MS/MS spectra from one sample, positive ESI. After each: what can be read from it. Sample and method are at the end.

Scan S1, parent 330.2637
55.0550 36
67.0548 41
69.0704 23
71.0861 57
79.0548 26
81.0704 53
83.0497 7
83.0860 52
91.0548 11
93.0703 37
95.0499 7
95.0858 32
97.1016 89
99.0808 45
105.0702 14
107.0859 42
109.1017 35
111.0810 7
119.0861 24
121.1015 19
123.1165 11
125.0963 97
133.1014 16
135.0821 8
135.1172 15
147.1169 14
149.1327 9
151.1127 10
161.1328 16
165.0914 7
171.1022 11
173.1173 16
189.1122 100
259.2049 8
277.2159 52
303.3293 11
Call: Likely formula C18H32O4 ([M+NH4]+, ion C18H36NO4+). Likely class: Fatty Acyls. Eluted at 11.0 min.
Annotated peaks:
m/z 189.1122 C9H17O4+
m/z 173.1173 C9H17O3+
m/z 171.1022 C9H15O3+
m/z 165.0914 C10H13O2+
m/z 161.1328 C12H17+
m/z 151.1127 C10H15O+
m/z 149.1327 C11H17+
m/z 147.1169 C11H15+
m/z 135.1172 C10H15+
m/z 133.1014 C10H13+
m/z 125.0963 C8H13O+
m/z 123.1165 C9H15+
m/z 121.1015 C9H13+
m/z 119.0861 C9H11+
m/z 111.0810 C7H11O+
m/z 109.1017 C8H13+
m/z 107.0859 C8H11+
m/z 105.0702 C8H9+
m/z 99.0808 C6H11O+
m/z 97.1016 C7H13+
m/z 95.0858 C7H11+
m/z 95.0499 C6H7O+
m/z 93.0703 C7H9+
m/z 91.0548 C7H7+
m/z 83.0860 C6H11+
m/z 83.0497 C5H7O+
m/z 81.0704 C6H9+
m/z 79.0548 C6H7+
m/z 71.0861 C5H11+
m/z 69.0704 C5H9+
m/z 67.0548 C5H7+
m/z 55.0550 C4H7+

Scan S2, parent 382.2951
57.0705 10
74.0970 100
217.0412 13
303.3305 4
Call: Ion formula C22H40NO4+; adduct and structure open. Eluted at 11.0 min.
Annotated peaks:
m/z 74.0970 C4H12N+
m/z 57.0705 C4H9+

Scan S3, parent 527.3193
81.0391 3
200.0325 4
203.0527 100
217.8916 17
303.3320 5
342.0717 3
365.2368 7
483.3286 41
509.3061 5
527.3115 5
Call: No annotation. Eluted at 10.9 min.

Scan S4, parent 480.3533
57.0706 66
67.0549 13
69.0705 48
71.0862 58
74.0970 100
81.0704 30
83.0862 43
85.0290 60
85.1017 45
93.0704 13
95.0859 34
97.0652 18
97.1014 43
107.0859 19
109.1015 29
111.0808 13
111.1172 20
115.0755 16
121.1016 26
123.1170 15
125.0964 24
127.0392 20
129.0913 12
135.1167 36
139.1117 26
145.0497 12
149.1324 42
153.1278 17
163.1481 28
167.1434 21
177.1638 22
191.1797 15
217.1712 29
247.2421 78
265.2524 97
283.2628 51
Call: Ion formula C24H50NO8+; adduct and structure open. Likely class: Fatty Acyls. Eluted at 11.0 min.
Annotated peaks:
m/z 247.2421 C18H31+
m/z 191.1797 C14H23+
m/z 177.1638 C13H21+
m/z 167.1434 C11H19O+
m/z 163.1481 C12H19+
m/z 153.1278 C10H17O+
m/z 149.1324 C11H17+
m/z 145.0497 C6H9O4+
m/z 139.1117 C9H15O+
m/z 135.1167 C10H15+
m/z 129.0913 C7H13O2+
m/z 127.0392 C6H7O3+
m/z 125.0964 C8H13O+
m/z 123.1170 C9H15+
m/z 121.1016 C9H13+
m/z 115.0755 C6H11O2+
m/z 111.1172 C8H15+
m/z 111.0808 C7H11O+
m/z 109.1015 C8H13+
m/z 107.0859 C8H11+
m/z 97.1014 C7H13+
m/z 97.0652 C6H9O+
m/z 95.0859 C7H11+
m/z 93.0704 C7H9+
m/z 85.1017 C6H13+
m/z 85.0290 C4H5O2+
m/z 83.0862 C6H11+
m/z 81.0704 C6H9+
m/z 71.0862 C5H11+
m/z 69.0705 C5H9+
m/z 67.0549 C5H7+
m/z 57.0706 C4H9+

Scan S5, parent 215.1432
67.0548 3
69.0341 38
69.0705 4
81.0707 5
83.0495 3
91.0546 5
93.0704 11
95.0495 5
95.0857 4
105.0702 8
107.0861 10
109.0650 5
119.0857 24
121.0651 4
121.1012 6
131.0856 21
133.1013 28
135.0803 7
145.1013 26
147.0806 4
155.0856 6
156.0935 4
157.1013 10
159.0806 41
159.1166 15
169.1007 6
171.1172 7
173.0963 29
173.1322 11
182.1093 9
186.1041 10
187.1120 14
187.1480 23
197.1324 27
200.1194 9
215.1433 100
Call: Ion formula C15H19O+; adduct and structure open. Eluted at 11.0 min.
Annotated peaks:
m/z 215.1433 C15H19O+ precursor
m/z 200.1194 C14H16O+•
m/z 197.1324 C15H17+ loss of H2O
m/z 187.1480 C14H19+ loss of CO
m/z 187.1120 C13H15O+ loss of C2H4
m/z 186.1041 C13H14O+•
m/z 182.1093 C14H14+•
m/z 173.1322 C13H17+ loss of C2H2O
m/z 173.0963 C12H13O+ loss of C3H6
m/z 171.1172 C13H15+ loss of C2H4O
m/z 169.1007 C13H13+ loss of C2H6O
m/z 159.1166 C12H15+ loss of C3H4O
m/z 159.0806 C11H11O+ loss of C4H8
m/z 157.1013 C12H13+ loss of C3H6O
m/z 155.0856 C12H11+ loss of C3H8O
m/z 147.0806 C10H11O+ loss of C5H8
m/z 145.1013 C11H13+ loss of C4H6O
m/z 135.0803 C9H11O+ loss of C6H8
m/z 133.1013 C10H13+ loss of C5H6O
m/z 131.0856 C10H11+ loss of C5H8O
m/z 121.1012 C9H13+ loss of C6H6O
m/z 121.0651 C8H9O+ loss of C7H10
m/z 119.0857 C9H11+ loss of C6H8O
m/z 109.0650 C7H9O+
m/z 107.0861 C8H11+
m/z 105.0702 C8H9+
m/z 95.0857 C7H11+
m/z 95.0495 C6H7O+
m/z 93.0704 C7H9+
m/z 91.0546 C7H7+
m/z 83.0495 C5H7O+
m/z 81.0707 C6H9+
m/z 69.0705 C5H9+
m/z 69.0341 C4H5O+
m/z 67.0548 C5H7+

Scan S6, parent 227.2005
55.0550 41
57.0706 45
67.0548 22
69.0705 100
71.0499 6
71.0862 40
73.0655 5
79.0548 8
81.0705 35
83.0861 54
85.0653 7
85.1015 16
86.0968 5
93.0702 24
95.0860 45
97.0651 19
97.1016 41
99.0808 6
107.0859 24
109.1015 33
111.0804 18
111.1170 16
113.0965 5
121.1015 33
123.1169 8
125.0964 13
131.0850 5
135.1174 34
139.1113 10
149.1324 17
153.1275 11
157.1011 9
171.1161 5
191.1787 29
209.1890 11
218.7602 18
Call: Ion formula C14H27O2+; adduct and structure open. Eluted at 11.0 min.
Annotated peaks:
m/z 153.1275 C10H17O+ loss of C4H10O
m/z 149.1324 C11H17+ loss of C3H10O2
m/z 139.1113 C9H15O+ loss of C5H12O
m/z 125.0964 C8H13O+
m/z 123.1169 C9H15+
m/z 121.1015 C9H13+
m/z 113.0965 C7H13O+
m/z 111.1170 C8H15+
m/z 111.0804 C7H11O+
m/z 109.1015 C8H13+
m/z 107.0859 C8H11+
m/z 99.0808 C6H11O+
m/z 97.1016 C7H13+
m/z 97.0651 C6H9O+
m/z 95.0860 C7H11+
m/z 93.0702 C7H9+
m/z 85.1015 C6H13+
m/z 85.0653 C5H9O+
m/z 83.0861 C6H11+
m/z 81.0705 C6H9+
m/z 79.0548 C6H7+
m/z 73.0655 C4H9O+
m/z 71.0862 C5H11+
m/z 71.0499 C4H7O+
m/z 69.0705 C5H9+
m/z 67.0548 C5H7+
m/z 57.0706 C4H9+
m/z 55.0550 C4H7+

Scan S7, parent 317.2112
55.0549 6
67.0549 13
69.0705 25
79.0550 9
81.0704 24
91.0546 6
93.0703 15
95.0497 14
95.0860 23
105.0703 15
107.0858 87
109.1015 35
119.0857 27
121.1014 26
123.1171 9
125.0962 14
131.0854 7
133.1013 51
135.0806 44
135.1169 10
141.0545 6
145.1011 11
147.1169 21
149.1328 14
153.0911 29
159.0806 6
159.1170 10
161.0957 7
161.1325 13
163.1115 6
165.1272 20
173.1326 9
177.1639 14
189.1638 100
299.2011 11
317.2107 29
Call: Ion formula C20H29O3+; adduct and structure open. Eluted at 11.0 min.
Annotated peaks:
m/z 317.2107 C20H29O3+ precursor
m/z 299.2011 C20H27O2+ loss of H2O
m/z 189.1638 C14H21+
m/z 177.1639 C13H21+
m/z 173.1326 C13H17+
m/z 165.1272 C11H17O+
m/z 163.1115 C11H15O+
m/z 161.1325 C12H17+
m/z 161.0957 C11H13O+
m/z 159.1170 C12H15+
m/z 159.0806 C11H11O+
m/z 153.0911 C9H13O2+
m/z 149.1328 C11H17+
m/z 147.1169 C11H15+
m/z 145.1011 C11H13+
m/z 141.0545 C7H9O3+
m/z 135.1169 C10H15+
m/z 135.0806 C9H11O+
m/z 133.1013 C10H13+
m/z 131.0854 C10H11+
m/z 125.0962 C8H13O+
m/z 123.1171 C9H15+
m/z 121.1014 C9H13+
m/z 119.0857 C9H11+
m/z 109.1015 C8H13+
m/z 107.0858 C8H11+
m/z 105.0703 C8H9+
m/z 95.0860 C7H11+
m/z 95.0497 C6H7O+
m/z 93.0703 C7H9+
m/z 91.0546 C7H7+
m/z 81.0704 C6H9+
m/z 79.0550 C6H7+
m/z 69.0705 C5H9+
m/z 67.0549 C5H7+
m/z 55.0549 C4H7+

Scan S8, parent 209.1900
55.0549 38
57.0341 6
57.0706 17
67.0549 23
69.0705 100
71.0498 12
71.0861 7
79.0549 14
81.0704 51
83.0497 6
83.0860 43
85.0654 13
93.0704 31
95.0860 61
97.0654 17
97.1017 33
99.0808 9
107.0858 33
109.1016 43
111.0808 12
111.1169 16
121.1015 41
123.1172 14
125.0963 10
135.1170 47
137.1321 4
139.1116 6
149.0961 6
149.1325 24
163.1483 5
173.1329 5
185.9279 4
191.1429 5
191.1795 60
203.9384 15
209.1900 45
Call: Ion formula C14H25O+; adduct and structure open. Likely class: Fatty Acyls. Eluted at 11.0 min.
Annotated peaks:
m/z 209.1900 C14H25O+ precursor
m/z 191.1795 C14H23+ loss of H2O
m/z 163.1483 C12H19+ loss of C2H6O
m/z 149.1325 C11H17+ loss of C3H8O
m/z 139.1116 C9H15O+ loss of C5H10
m/z 135.1170 C10H15+ loss of C4H10O
m/z 125.0963 C8H13O+ loss of C6H12
m/z 123.1172 C9H15+ loss of C5H10O
m/z 121.1015 C9H13+ loss of C5H12O
m/z 111.1169 C8H15+ loss of C6H10O
m/z 111.0808 C7H11O+ loss of C7H14
m/z 109.1016 C8H13+
m/z 107.0858 C8H11+
m/z 99.0808 C6H11O+
m/z 97.1017 C7H13+
m/z 97.0654 C6H9O+
m/z 95.0860 C7H11+
m/z 93.0704 C7H9+
m/z 85.0654 C5H9O+
m/z 83.0860 C6H11+
m/z 83.0497 C5H7O+
m/z 81.0704 C6H9+
m/z 79.0549 C6H7+
m/z 71.0861 C5H11+
m/z 71.0498 C4H7O+
m/z 69.0705 C5H9+
m/z 67.0549 C5H7+
m/z 57.0706 C4H9+
m/z 57.0341 C3H5O+
m/z 55.0549 C4H7+

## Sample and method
Sample origin: Chlorogloeopsis fritschii PCC 6912
MS platform: Q Exactive HF
Study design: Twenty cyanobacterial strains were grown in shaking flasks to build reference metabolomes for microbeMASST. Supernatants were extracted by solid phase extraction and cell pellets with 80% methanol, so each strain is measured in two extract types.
Setting: shaking flask culture
Extract: solid phase extraction
Material: culture supernatant
Data set: Non-targeted metabolomics with extracts of 20 cyanobacterial strains - contribution to microbeMASST
Keywords: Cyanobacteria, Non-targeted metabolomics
